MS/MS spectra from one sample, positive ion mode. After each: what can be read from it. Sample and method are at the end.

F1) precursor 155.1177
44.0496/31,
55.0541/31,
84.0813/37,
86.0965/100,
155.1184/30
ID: Composition C8H15N2O+; not identified further. (p = 0.99). Retention time: 19.6 min. Energy setting: 50.
Peak formulas, by exact mass: 155.1184 precursor; 86.0965 C5H12N+; 84.0813 C5H10N+; 55.0541 C4H7+; 44.0496 C2H6N+

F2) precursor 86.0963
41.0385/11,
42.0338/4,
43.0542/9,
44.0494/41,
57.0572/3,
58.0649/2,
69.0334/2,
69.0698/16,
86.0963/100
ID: Composition C5H12N+; not identified further. May be an in-source fragment. (p = 1.00). Retention time: 19.6 min. Energy setting: 50.
Peak formulas, by exact mass: 86.0963 precursor; 69.0698 C5H9+; 58.0649 C3H8N+; 44.0494 C2H6N+; 43.0542 C3H7+; 42.0338 C2H4N+; 41.0385 C3H5+

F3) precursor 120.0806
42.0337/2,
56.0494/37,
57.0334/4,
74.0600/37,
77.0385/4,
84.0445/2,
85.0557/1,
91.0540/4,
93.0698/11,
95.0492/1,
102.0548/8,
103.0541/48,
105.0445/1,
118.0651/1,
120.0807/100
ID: Composition C8H10N+; not identified further. May be an in-source fragment. (p = 1.00). Retention time: 19.6 min. Energy setting: 50.
Peak formulas, by exact mass: 120.0807 precursor; 103.0541 C8H7+; 93.0698 C7H9+; 91.0540 C7H7+; 77.0385 C6H5+; 56.0494 C3H6N+; 42.0337 C2H4N+

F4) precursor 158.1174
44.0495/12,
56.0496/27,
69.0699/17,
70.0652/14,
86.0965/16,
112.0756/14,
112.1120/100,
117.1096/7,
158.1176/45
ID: Likely formula C8H15NO2 ([M+H]+, ion C8H16NO2+). Class: Carboxylic acids and derivatives. (p = 0.86). Retention time: 19.6 min. Energy setting: 50.
Peak formulas, by exact mass: 158.1176 precursor; 112.1120 C7H14N+; 112.0756 C6H10NO+; 86.0965 C5H12N+; 70.0652 C4H8N+; 69.0699 C5H9+; 56.0496 C3H6N+; 44.0495 C2H6N+
Ranked candidates for C8H15NO2 [M+H]+: 2-(ethenylamino)-4-methylpentanoic acid, C=CNC(CC(C)C)C(=O)O: 0.19; 2-methyl-4-(2-methylpropyl)-1,3-oxazolidin-5-one, CC(C)CC1NC(C)OC1=O: 0.09; 2-(pentylideneamino)propanoic acid, CCCCC=NC(C)C(=O)O: 0.06; C=CNC(C(=O)O)C(C)CC (in silico): 0.05; other: 0.61

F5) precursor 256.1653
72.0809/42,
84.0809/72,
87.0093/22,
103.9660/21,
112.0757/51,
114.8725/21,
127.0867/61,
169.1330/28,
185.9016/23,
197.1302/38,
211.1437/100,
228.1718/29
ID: Composition C12H22N3O3+; not identified further. Class: Carboxylic acids and derivatives. (p = 0.99). Retention time: 19.6 min. Energy setting: 50.
Peak formulas, by exact mass: 211.1437 C11H19N2O2+; 169.1330 C9H17N2O+; 127.0867 C6H11N2O+; 112.0757 C6H10NO+; 84.0809 C5H10N+; 72.0809 C4H10N+

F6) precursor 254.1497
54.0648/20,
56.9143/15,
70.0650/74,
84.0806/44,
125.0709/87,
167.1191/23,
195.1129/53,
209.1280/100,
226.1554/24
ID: Composition C12H20N3O3+; not identified further. Class: Carboxylic acids and derivatives. (p = 0.92). Retention time: 19.6 min. Energy setting: 50.
Peak formulas, by exact mass: 226.1554 C11H20N3O2+; 209.1280 C11H17N2O2+; 195.1129 C10H15N2O2+; 125.0709 C6H9N2O+; 84.0806 C5H10N+; 70.0650 C4H8N+

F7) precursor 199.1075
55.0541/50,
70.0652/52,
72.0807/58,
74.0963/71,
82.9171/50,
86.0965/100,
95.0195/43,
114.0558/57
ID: Composition C9H15N2O3+; not identified further. (p = 0.92). Retention time: 19.6 min. Energy setting: 50.
Peak formulas, by exact mass: 114.0558 C5H8NO2+; 86.0965 C5H12N+; 74.0963 C4H12N+; 72.0807 C4H10N+; 70.0652 C4H8N+; 55.0541 C4H7+

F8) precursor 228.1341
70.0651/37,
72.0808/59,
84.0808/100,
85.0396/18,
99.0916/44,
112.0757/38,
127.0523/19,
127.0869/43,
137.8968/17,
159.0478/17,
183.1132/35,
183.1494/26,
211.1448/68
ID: Composition C10H18N3O3+; not identified further. This ion alone may not settle the call. (p = 0.97). Retention time: 19.6 min. Energy setting: 50.
Peak formulas, by exact mass: 183.1132 C9H15N2O2+; 127.0869 C6H11N2O+; 112.0757 C6H10NO+; 99.0916 C5H11N2+; 85.0396 C3H5N2O+; 84.0808 C5H10N+; 72.0808 C4H10N+; 70.0651 C4H8N+

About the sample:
Organism or sample type: Escherichia coli
Mass spectrometer: Thermo Orbitrap Exploris 240
Run details: strain: clinical isolate; time: 0 h; material: culture supernatant; dose: 4x MIC
Data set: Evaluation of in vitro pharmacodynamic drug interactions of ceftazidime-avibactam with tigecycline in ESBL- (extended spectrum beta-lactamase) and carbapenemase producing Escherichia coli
